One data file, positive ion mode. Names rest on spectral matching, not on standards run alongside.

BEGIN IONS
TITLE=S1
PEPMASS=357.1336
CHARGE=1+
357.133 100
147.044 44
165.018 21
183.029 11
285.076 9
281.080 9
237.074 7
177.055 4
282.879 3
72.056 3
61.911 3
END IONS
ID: [M+H]+ of C20H20O6; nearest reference CC(C)(O)C1Oc2cc3c(cc2C1O)C(=O)CC(c1ccc(O)cc1)O3, or a close isomer. Retention time: 2.8 min.
Assigned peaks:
357.133 C20H21O6+ (precursor)
285.076 C16H13O5+
281.080 C17H13O4+
183.029 C8H7O5+
177.055 C10H9O3+
165.018 C8H5O4+
147.044 C9H7O2+

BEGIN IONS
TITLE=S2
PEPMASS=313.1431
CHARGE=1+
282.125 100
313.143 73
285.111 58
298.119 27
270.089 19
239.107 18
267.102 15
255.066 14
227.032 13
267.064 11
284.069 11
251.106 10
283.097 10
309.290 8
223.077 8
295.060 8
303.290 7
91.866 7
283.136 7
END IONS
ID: Composition C19H21O4+; not identified further. Retention time: 3.1 min.
Assigned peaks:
313.143 C19H21O4+ (precursor)
298.119 C18H18O4+•
285.111 C17H17O4+
283.097 C17H15O4+
282.125 C18H18O3+•
270.089 C16H14O4+•
267.102 C17H15O3+
255.066 C15H11O4+
251.106 C17H15O2+
239.107 C16H15O2+

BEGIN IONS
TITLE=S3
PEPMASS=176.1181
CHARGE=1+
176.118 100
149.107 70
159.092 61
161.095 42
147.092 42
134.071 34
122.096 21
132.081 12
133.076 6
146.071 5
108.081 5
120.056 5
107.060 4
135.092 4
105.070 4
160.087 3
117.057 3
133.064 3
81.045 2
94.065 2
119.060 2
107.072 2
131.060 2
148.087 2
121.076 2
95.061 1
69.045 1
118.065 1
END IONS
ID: Composition C10H14N3+; not identified further. Retention time: 2.4 min.
Assigned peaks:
176.118 C10H14N3+ (precursor)
161.095 C9H11N3+•
160.087 C9H10N3+
159.092 C10H11N2+
149.107 C9H13N2+
147.092 C9H11N2+
146.071 C8H8N3+
135.092 C8H11N2+
134.071 C7H8N3+
133.076 C8H9N2+
132.081 C9H10N+
122.096 C8H12N+
120.056 C6H6N3+
108.081 C7H10N+
107.060 C6H7N2+
105.070 C8H9+

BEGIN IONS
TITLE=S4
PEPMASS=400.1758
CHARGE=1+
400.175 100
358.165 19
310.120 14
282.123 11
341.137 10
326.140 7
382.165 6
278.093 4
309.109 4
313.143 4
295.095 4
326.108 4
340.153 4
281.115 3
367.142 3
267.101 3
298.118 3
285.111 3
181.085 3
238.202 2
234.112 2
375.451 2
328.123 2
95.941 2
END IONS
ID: [M+H]+, C22H25NO6, COc1cc2c(c(OC)c1OC)-c1ccc(OC)c(=O)cc1C(NC(C)=O)CC2, Colchicine [level 2] Isomers are not excluded. Retention time: 3.0 min.
Assigned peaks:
400.175 C22H26NO6+ (precursor)
382.165 C22H24NO5+
367.142 C21H21NO5+•
358.165 C20H24NO5+
341.137 C20H21O5+
326.140 C19H20NO4+
313.143 C19H21O4+
310.120 C19H18O4+•
285.111 C17H17O4+
278.093 C18H14O3+•
267.101 C17H15O3+
234.112 C13H16NO3+
181.085 C10H13O3+

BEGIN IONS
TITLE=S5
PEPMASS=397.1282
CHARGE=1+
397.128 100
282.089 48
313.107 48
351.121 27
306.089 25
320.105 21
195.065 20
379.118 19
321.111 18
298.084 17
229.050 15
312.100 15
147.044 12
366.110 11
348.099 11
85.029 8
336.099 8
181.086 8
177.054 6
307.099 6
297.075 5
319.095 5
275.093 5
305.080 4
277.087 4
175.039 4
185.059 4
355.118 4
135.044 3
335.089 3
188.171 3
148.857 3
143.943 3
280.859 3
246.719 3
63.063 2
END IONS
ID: [M+H-H2O]+, C22H22O8, C1OC(=O)C2C(c3cc(OC)c(OC)c(OC)c3)c3cc4c(cc3C(O)C12)OCO4, Podophyllotoxin [level 2] Stereochemistry is not determined. Retention time: 3.6 min.
Assigned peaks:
397.128 C22H21O7+ (precursor)
379.118 C22H19O6+
366.110 C21H18O6+•
355.118 C20H19O6+
348.099 C21H16O5+•
336.099 C20H16O5+•
320.105 C20H16O4+•
313.107 C18H17O5+
306.089 C19H14O4+•
305.080 C19H13O4+
298.084 C17H14O5+•
297.075 C17H13O5+
282.089 C17H14O4+•
229.050 C13H9O4+
195.065 C10H11O4+
181.086 C10H13O3+
177.054 C10H9O3+
147.044 C9H7O2+
85.029 C4H5O2+

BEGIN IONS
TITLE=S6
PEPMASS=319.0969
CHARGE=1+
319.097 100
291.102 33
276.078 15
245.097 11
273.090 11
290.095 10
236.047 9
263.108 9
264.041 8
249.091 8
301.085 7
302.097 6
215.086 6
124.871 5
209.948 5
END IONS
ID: Composition C20H15O4+; not identified further. Retention time: 3.3 min.
Assigned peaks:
319.097 C20H15O4+ (precursor)
301.085 C20H13O3+
291.102 C19H15O3+
276.078 C18H12O3+•
273.090 C19H13O2+
263.108 C18H15O2+
249.091 C17H13O2+
245.097 C18H13O+
236.047 C15H8O3+•
215.086 C17H11+

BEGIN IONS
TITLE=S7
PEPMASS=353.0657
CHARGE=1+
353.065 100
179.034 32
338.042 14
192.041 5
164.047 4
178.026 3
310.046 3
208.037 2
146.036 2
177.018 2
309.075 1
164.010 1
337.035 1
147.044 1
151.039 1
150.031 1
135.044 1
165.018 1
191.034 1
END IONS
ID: Neutral formula C19H12O7 ([M+H]+); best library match Daphnoretin, SMILES COc1cc2cc(Oc3ccc4ccc(=O)oc4c3)c(=O)oc2cc1O. Stereochemistry is not determined. Retention time: 3.6 min.
Assigned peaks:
353.065 C19H13O7+ (precursor)
338.042 C18H10O7+•
309.075 C18H13O5+
192.041 C10H8O4+•
191.034 C10H7O4+
179.034 C9H7O4+
177.018 C9H5O4+
164.047 C9H8O3+•

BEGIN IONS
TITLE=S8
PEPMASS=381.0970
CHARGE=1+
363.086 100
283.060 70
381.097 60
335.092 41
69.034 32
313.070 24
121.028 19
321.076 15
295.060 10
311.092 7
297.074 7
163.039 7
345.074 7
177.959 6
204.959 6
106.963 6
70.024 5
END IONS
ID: Composition C21H17O7+; not identified further. Retention time: 3.1 min.
Assigned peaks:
381.097 C21H17O7+ (precursor)
363.086 C21H15O6+
335.092 C20H15O5+
321.076 C19H13O5+
313.070 C17H13O6+
311.092 C18H15O5+
295.060 C17H11O5+
283.060 C16H11O5+
163.039 C9H7O3+
121.028 C7H5O2+
69.034 C4H5O+

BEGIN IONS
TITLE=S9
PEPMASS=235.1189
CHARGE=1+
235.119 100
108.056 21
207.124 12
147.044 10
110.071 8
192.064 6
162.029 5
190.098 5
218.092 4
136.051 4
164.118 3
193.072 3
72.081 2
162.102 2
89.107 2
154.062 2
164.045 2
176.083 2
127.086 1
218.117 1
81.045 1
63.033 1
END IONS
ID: Composition C11H15N4O2+; not identified further. Class: Carboxylic acids and derivatives. Retention time: 2.4 min.
Assigned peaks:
235.119 C11H15N4O2+ (precursor)
218.092 C11H12N3O2+
207.124 C10H15N4O+
193.072 C8H9N4O2+
192.064 C8H8N4O2+•
190.098 C10H12N3O+
176.083 C9H10N3O+
164.118 C9H14N3+
164.045 C7H6N3O2+
162.102 C9H12N3+
162.029 C7H4N3O2+
154.062 C6H8N3O2+
147.044 C9H7O2+
136.051 C6H6N3O+
127.086 C6H11N2O+
110.071 C5H8N3+
108.056 C5H6N3+
81.045 C4H5N2+
72.081 C4H10N+

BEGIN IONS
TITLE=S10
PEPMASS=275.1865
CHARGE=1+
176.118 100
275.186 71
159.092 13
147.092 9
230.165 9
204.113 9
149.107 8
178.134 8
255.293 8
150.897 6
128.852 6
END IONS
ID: C15H23N4O+; most likely C15H22N4O as [M+H]+. No structure assigned. Class: Carboxylic acids and derivatives. Retention time: 2.5 min.
Assigned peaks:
275.186 C15H23N4O+ (precursor)
230.165 C14H20N3+
204.113 C11H14N3O+
178.134 C10H16N3+
176.118 C10H14N3+
159.092 C10H11N2+
149.107 C9H13N2+
147.092 C9H11N2+

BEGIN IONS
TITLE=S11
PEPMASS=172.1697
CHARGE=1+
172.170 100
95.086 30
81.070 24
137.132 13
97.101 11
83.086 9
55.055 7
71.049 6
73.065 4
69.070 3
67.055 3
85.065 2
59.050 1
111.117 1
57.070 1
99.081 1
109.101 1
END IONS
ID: Composition C10H22NO+; not identified further. Retention time: 3.5 min.
Assigned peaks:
172.170 C10H22NO+ (precursor)
137.132 C10H17+
97.101 C7H13+
95.086 C7H11+
85.065 C5H9O+
83.086 C6H11+
81.070 C6H9+
73.065 C4H9O+
71.049 C4H7O+
69.070 C5H9+
67.055 C5H7+
55.055 C4H7+

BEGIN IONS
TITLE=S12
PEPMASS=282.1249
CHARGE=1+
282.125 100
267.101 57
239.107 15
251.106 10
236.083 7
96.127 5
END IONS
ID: No annotation. Retention time: 3.1 min.

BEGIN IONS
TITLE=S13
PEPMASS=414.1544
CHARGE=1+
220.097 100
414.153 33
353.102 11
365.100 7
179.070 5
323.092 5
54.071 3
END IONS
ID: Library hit: Noscapine; C22H23NO7; [M+H]+; COc1ccc2c(c1OC)C(=O)OC2C1c2c(cc3c(c2OC)OCO3)CCN1C. A positional isomer or stereoisomer could give the same spectrum. Retention time: 2.4 min.
Assigned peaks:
414.153 C22H24NO7+ (precursor)
353.102 C20H17O6+
323.092 C19H15O5+
220.097 C12H14NO3+
179.070 C10H11O3+

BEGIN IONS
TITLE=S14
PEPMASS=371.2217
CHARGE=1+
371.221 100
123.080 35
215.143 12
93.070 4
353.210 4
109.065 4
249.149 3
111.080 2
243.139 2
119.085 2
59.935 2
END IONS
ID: Composition C23H31O4+; not identified further. Retention time: 2.8 min.
Assigned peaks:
371.221 C23H31O4+ (precursor)
353.210 C23H29O3+
249.149 C15H21O3+
243.139 C16H19O2+
215.143 C15H19O+
123.080 C8H11O+
119.085 C9H11+
111.080 C7H11O+
109.065 C7H9O+
93.070 C7H9+

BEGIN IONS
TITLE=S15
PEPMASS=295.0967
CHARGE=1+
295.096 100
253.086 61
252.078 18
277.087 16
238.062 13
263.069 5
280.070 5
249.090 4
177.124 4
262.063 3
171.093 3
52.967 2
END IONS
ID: C18H15O4+; most likely C18H14O4 as [M+H]+. No structure assigned. Retention time: 3.2 min.
Assigned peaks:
295.096 C18H15O4+ (precursor)
253.086 C16H13O3+
252.078 C16H12O3+•
238.062 C15H10O3+•

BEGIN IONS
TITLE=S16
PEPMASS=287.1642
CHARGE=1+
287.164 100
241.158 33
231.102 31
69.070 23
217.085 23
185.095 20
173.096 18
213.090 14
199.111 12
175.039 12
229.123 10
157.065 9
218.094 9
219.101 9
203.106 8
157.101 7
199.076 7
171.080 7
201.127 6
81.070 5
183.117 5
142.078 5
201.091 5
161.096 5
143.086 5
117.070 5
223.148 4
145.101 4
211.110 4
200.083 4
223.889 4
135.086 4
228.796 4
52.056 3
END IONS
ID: Composition C18H23O3+; not identified further. Retention time: 2.8 min.
Assigned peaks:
287.164 C18H23O3+ (precursor)
241.158 C17H21O+
231.102 C14H15O3+
229.123 C15H17O2+
223.148 C17H19+
219.101 C13H15O3+
218.094 C13H14O3+•
217.085 C13H13O3+
213.090 C14H13O2+
203.106 C13H15O2+
201.127 C14H17O+
201.091 C13H13O2+
200.083 C13H12O2+•
199.111 C14H15O+
199.076 C13H11O2+
185.095 C13H13O+
183.117 C14H15+
175.039 C10H7O3+
173.096 C12H13O+
171.080 C12H11O+
161.096 C11H13O+
157.101 C12H13+
157.065 C11H9O+
145.101 C11H13+
143.086 C11H11+
142.078 C11H10+•
117.070 C9H9+
81.070 C6H9+
69.070 C5H9+

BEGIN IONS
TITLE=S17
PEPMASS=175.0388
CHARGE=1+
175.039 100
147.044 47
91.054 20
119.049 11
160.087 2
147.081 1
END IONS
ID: Composition C10H7O3+; not identified further. Retention time: 2.4 min.
Assigned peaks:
175.039 C10H7O3+ (precursor)
147.044 C9H7O2+
119.049 C8H7O+
91.054 C7H7+

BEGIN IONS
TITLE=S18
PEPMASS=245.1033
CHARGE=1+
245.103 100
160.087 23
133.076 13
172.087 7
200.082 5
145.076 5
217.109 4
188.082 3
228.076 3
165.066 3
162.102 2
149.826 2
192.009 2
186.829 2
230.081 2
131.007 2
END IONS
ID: Composition C12H13N4O2+; not identified further. Retention time: 2.4 min.
Assigned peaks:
245.103 C12H13N4O2+ (precursor)
228.076 C12H10N3O2+
217.109 C11H13N4O+
200.082 C11H10N3O+
188.082 C10H10N3O+
172.087 C10H10N3+
165.066 C8H9N2O2+
162.102 C9H12N3+
160.087 C9H10N3+
145.076 C9H9N2+
133.076 C8H9N2+

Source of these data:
Acquired on: Q Exactive
Material: NIH natural products library pooled plates 8, 10, 18, 20, 28
Method: ddMS2 collision energy 30 eV with in-source fragmentation
Run type: standard
Title: IIN - Benchmarking dataset - NIH Natural Products - Dilutions and in-source fragmentation experiments
